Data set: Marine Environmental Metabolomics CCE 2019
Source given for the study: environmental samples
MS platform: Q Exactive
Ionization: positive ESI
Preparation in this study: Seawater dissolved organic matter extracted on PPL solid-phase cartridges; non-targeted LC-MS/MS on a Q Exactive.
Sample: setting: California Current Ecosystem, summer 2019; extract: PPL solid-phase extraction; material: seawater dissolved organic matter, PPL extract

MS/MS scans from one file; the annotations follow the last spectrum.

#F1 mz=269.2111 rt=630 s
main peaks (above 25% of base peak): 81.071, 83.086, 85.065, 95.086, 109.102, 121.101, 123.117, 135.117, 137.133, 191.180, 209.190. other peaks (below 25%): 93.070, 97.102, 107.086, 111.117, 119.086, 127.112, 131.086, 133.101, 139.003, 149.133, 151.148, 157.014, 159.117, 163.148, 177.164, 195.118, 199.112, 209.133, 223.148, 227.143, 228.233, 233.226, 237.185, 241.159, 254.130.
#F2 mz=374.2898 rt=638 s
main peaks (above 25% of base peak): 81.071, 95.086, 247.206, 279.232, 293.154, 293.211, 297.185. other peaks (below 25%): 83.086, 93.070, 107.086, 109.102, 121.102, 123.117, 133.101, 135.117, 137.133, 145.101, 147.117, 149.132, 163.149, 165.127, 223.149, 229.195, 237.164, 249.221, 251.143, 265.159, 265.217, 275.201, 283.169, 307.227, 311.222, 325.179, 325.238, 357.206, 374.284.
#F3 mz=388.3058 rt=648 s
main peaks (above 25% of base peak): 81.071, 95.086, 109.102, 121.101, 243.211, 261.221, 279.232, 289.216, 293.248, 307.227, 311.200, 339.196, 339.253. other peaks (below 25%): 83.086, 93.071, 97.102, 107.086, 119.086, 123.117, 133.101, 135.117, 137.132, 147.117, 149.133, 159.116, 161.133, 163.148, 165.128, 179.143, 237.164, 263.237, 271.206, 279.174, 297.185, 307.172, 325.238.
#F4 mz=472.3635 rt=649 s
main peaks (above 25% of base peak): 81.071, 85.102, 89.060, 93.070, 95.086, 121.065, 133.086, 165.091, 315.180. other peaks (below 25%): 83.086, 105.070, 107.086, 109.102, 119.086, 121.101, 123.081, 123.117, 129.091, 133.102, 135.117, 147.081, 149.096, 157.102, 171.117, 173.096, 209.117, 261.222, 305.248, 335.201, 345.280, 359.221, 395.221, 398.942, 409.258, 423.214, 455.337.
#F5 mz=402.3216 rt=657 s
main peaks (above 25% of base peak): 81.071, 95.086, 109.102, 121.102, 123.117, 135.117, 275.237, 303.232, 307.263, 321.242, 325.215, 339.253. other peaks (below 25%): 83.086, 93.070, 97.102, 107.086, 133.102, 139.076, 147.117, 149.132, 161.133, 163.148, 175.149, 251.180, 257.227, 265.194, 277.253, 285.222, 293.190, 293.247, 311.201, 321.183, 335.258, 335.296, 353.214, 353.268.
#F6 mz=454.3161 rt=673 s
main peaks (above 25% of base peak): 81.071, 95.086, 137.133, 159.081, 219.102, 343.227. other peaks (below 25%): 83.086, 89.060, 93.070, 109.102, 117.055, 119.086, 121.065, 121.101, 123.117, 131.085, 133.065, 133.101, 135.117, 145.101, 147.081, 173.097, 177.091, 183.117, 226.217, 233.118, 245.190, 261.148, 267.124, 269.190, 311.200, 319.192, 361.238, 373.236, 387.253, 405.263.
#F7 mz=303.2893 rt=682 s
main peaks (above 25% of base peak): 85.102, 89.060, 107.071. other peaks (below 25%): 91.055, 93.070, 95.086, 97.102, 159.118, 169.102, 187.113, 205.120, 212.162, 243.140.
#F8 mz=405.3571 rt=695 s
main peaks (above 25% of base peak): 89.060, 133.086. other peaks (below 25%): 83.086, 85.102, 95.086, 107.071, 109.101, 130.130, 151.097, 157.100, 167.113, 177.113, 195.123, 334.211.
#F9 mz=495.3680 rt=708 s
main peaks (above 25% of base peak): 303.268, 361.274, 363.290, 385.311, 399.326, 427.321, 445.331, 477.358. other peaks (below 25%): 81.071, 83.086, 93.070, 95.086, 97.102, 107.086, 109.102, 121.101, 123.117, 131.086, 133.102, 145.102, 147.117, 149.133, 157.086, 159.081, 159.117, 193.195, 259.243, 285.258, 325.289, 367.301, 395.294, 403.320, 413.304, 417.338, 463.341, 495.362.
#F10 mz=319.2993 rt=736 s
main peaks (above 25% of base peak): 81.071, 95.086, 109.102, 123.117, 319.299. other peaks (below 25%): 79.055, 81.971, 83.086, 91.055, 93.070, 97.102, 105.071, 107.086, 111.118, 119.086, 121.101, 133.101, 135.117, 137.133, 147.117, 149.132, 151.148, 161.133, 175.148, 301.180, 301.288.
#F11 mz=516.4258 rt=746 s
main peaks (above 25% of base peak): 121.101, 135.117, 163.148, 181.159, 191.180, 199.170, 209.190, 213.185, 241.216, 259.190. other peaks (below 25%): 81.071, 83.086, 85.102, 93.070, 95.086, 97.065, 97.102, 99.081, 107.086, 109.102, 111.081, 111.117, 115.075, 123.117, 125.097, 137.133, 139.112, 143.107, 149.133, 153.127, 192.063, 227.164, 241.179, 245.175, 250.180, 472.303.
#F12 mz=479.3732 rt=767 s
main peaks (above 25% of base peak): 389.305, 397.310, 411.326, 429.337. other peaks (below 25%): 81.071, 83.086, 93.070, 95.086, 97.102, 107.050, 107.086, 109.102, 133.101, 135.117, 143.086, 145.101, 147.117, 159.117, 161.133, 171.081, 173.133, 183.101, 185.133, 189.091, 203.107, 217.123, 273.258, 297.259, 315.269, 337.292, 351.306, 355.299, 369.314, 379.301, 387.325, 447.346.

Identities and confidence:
F1 (269.2111): Composition C16H29O3+; not identified further.
F2 (374.2898): Likely formula C20H36O5 ([M+NH4]+, ion C20H40NO5+).
F3 (388.3058): Likely formula C21H38O5 ([M+NH4]+, ion C21H42NO5+).
F4 (472.3635): Likely formula C26H46O6 ([M+NH4]+, ion C26H50NO6+).
F5 (402.3216): Likely formula C22H40O5 ([M+NH4]+, ion C22H44NO5+).
F6 (454.3161): Likely formula C25H40O6 ([M+NH4]+, ion C25H44NO6+). Confidence 0.96.
F7 (303.2893): Likely formula C18H38O3 ([M+H]+, ion C18H39O3+).
Candidates for C18H38O3 [M+H]+, with the chance of each: 2-(2-tetradecoxyethoxy)ethanol, CCCCCCCCCCCCCCOCCOCCO (0.52); something else (0.48)
F8 (405.3571): Composition C23H49O5+; not identified further. Likely class: Organooxygen compounds.
F9 (495.3680): Composition C29H51O6+; not identified further.
F10 (319.2993): Composition C22H39O+; not identified further. Confidence 1.00.
F11 (516.4258): Likely formula C29H54O6 ([M+NH4]+, ion C29H58NO6+). Likely class: Fatty Acyls. Confidence 0.98.
F12 (479.3732): Likely formula C29H50O5 ([M+H]+, ion C29H51O5+). Confidence 0.96.
